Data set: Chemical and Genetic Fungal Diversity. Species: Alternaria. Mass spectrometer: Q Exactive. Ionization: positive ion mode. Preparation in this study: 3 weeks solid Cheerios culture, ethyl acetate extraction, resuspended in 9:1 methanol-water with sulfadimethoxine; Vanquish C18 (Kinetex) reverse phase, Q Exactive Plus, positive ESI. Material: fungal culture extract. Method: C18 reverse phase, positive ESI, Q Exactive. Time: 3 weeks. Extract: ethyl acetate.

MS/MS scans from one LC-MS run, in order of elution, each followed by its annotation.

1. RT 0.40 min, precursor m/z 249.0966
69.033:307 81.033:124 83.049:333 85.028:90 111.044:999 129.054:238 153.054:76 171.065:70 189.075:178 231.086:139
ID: C10H17O7+; most likely C10H16O7 as [M+H]+. No structure assigned. Estimated probability 0.98.
Peaks:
m/z 231.086 C10H15O6+ (H2O lost)
m/z 189.075 C8H13O5+ (C2H4O2 lost)
m/z 171.065 C8H11O4+ (C2H6O3 lost)
m/z 153.054 C8H9O3+ (C2H8O4 lost)
m/z 129.054 C6H9O3+
m/z 111.044 C6H7O2+
m/z 85.028 C4H5O2+
m/z 83.049 C5H7O+
m/z 81.033 C5H5O+
m/z 69.033 C4H5O+

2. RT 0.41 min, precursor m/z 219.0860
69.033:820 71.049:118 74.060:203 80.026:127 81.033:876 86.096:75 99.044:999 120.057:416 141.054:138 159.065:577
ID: C9H15O6+; most likely C9H14O6 as [M+H]+. No structure assigned. Estimated probability 0.96.
Peaks:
m/z 159.065 C7H11O4+ (C2H4O2 lost)
m/z 141.054 C7H9O3+ (C2H6O3 lost)
m/z 120.057 C8H8O+•
m/z 99.044 C5H7O2+
m/z 81.033 C5H5O+
m/z 80.026 C5H4O+•
m/z 71.049 C4H7O+
m/z 69.033 C4H5O+

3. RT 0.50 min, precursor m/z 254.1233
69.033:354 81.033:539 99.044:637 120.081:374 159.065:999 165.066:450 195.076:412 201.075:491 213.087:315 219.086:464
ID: Composition C9H20NO7+; not identified further. Estimated probability 1.00.
Peaks:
m/z 219.086 C9H15O6+ (H2O + NH3 lost)
m/z 201.075 C9H13O5+ (2 H2O + NH3 lost)
m/z 159.065 C7H11O4+ (C2H9NO3 lost)
m/z 99.044 C5H7O2+
m/z 81.033 C5H5O+
m/z 69.033 C4H5O+

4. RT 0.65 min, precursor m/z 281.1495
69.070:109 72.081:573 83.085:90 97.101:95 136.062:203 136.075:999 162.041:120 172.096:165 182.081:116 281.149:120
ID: C14H21N2O4+; most likely C14H20N2O4 as [M+H]+. No structure assigned. Class: Carboxylic acids and derivatives. Estimated probability 0.99.
Peaks:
m/z 281.149 precursor
m/z 182.081 C9H12NO3+ (C5H9NO lost)
m/z 172.096 C8H14NO3+
m/z 136.075 C8H10NO+
m/z 97.101 C7H13+
m/z 83.085 C6H11+
m/z 72.081 C4H10N+
m/z 69.070 C5H9+
Chance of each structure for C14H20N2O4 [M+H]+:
Val-Tyr, CC(C)C(N)C(=O)NC(Cc1ccc(O)cc1)C(=O)O, p=0.08
Tyrosyl-Valine, CC(C)C(NC(=O)C(N)Cc1ccc(O)cc1)C(=O)O, p=0.04
none of these, p=0.88

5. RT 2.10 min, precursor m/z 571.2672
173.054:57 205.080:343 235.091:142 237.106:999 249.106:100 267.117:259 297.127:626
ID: Composition C18H36N12NaO8+; not identified further. Estimated probability 0.98.
Peaks:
m/z 249.106 C8H14N6NaO2+
m/z 237.106 C7H14N6NaO2+
m/z 235.091 C7H12N6NaO2+
m/z 205.080 C6H10N6NaO+

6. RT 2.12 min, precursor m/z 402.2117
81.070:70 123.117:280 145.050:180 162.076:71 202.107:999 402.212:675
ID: Composition C19H32NO8+; not identified further. Estimated probability 0.98.
Peaks:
m/z 402.212 precursor
m/z 202.107 C9H16NO4+
m/z 162.076 C6H12NO4+
m/z 145.050 C6H9O4+
m/z 123.117 C9H15+
m/z 81.070 C6H9+

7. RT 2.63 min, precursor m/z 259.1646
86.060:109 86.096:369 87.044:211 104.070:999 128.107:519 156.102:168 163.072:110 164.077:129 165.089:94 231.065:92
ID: C12H23N2O4+; most likely C12H22N2O4 as [M+H]+. No structure assigned. Estimated probability 0.99.
Peaks:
m/z 156.102 C8H14NO2+
m/z 128.107 C7H14NO+
m/z 104.070 C4H10NO2+
m/z 87.044 C4H7O2+
m/z 86.096 C5H12N+
m/z 86.060 C4H8NO+

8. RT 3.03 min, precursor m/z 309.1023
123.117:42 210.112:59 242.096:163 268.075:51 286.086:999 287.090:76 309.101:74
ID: No annotation.

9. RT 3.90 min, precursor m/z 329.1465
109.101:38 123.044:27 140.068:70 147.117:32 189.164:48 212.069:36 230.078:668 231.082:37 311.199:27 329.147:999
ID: Level 3: C16H22N2O4 | [M+Na]+ | acetyl-phenylalanylvaline or isomer | CC(=O)NC(Cc1ccccc1)C(=O)NC(C(=O)O)C(C)C. Belongs to Carboxylic acids and derivatives.
Peaks:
m/z 329.147 precursor
m/z 230.078 C11H13NNaO3+ (C5H9NO lost)
m/z 212.069 C11H11NNaO2+
m/z 140.068 C5H11NNaO2+

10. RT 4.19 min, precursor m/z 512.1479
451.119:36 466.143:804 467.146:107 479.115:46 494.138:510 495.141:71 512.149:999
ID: The ion is best explained as C23H20F2N7O5+.
Peaks:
m/z 512.149 precursor
m/z 494.138 C23H18F2N7O4+ (H2O lost)
m/z 466.143 C22H18F2N7O3+ (CH2O2 lost)

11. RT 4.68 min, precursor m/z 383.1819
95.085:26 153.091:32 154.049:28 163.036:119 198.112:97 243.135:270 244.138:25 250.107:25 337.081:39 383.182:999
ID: C21H28NaO5+; most likely C21H28O5 as [M+Na]+. No structure assigned. Estimated probability 0.97.
Peaks:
m/z 383.182 precursor
m/z 243.135 C14H20NaO2+
m/z 163.036 C7H8NaO3+
m/z 153.091 C9H13O2+
m/z 95.085 C7H11+

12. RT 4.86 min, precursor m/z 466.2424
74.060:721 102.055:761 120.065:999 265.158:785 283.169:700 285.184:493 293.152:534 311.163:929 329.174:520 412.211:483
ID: C24H36NO8+; most likely C24H35NO8 as [M+H]+. No structure assigned. Estimated probability 0.91.
Peaks:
m/z 412.211 C24H30NO5+ (3 H2O lost)
m/z 329.174 C20H25O4+
m/z 285.184 C19H25O2+
m/z 283.169 C19H23O2+
m/z 120.065 C4H10NO3+
m/z 102.055 C4H8NO2+
m/z 74.060 C3H8NO+

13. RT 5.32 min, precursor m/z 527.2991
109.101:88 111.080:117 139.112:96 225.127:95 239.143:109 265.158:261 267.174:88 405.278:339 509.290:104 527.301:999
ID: The ion is best explained as C31H43O7+.
Peaks:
m/z 527.301 precursor
m/z 509.290 C31H41O6+ (H2O lost)
m/z 405.278 C28H37O2+
m/z 267.174 C19H23O+
m/z 265.158 C19H21O+
m/z 239.143 C17H19O+
m/z 225.127 C16H17O+
m/z 139.112 C9H15O+
m/z 111.080 C7H11O+
m/z 109.101 C8H13+

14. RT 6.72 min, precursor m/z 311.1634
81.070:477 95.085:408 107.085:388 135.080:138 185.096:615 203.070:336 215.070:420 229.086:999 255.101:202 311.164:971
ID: Composition C20H23O3+; not identified further. Estimated probability 1.00.
Peaks:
m/z 311.164 precursor
m/z 255.101 C16H15O3+ (C4H8 lost)
m/z 229.086 C14H13O3+ (C6H10 lost)
m/z 215.070 C13H11O3+ (C7H12 lost)
m/z 203.070 C12H11O3+
m/z 185.096 C13H13O+
m/z 135.080 C9H11O+
m/z 107.085 C8H11+
m/z 95.085 C7H11+
m/z 81.070 C6H9+

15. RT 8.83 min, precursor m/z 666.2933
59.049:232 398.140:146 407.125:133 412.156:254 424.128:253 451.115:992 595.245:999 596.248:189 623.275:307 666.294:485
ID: Formula C35H36FN9O4 ([M+H]+), rings plus double bonds: 22. No structure assigned.
Peaks:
m/z 666.294 precursor
m/z 595.245 C33H32FN6O4+ (C2H5N3 lost)
m/z 451.115 C24H15N6O4+
m/z 59.049 C3H7O+

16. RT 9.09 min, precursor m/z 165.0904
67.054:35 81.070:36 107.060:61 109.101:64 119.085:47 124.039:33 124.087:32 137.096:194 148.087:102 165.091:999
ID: Composition C10H13O2+; not identified further. Estimated probability 1.00.
Peaks:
m/z 165.091 precursor
m/z 137.096 C9H13O+ (CO lost)
m/z 119.085 C9H11+ (CH2O2 lost)
m/z 109.101 C8H13+ (C2O2 lost)
m/z 81.070 C6H9+ (C4H4O2 lost)
m/z 67.054 C5H7+ (C5H6O2 lost)

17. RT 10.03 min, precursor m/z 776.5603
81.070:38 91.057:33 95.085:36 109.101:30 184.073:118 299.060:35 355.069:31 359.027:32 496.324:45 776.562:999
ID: Formula only (level 4): ion C45H79NO7P+; adduct uncertain.
Peaks:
m/z 776.562 precursor
m/z 184.073 C5H15NO4P+
m/z 109.101 C8H13+
m/z 95.085 C7H11+
m/z 81.070 C6H9+

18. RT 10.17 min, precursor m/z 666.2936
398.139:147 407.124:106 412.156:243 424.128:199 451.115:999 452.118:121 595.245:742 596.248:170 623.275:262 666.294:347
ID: The ion is best explained as C35H37FN9O4+.
Peaks:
m/z 666.294 precursor
m/z 595.245 C33H32FN6O4+ (C2H5N3 lost)
m/z 451.115 C24H15N6O4+
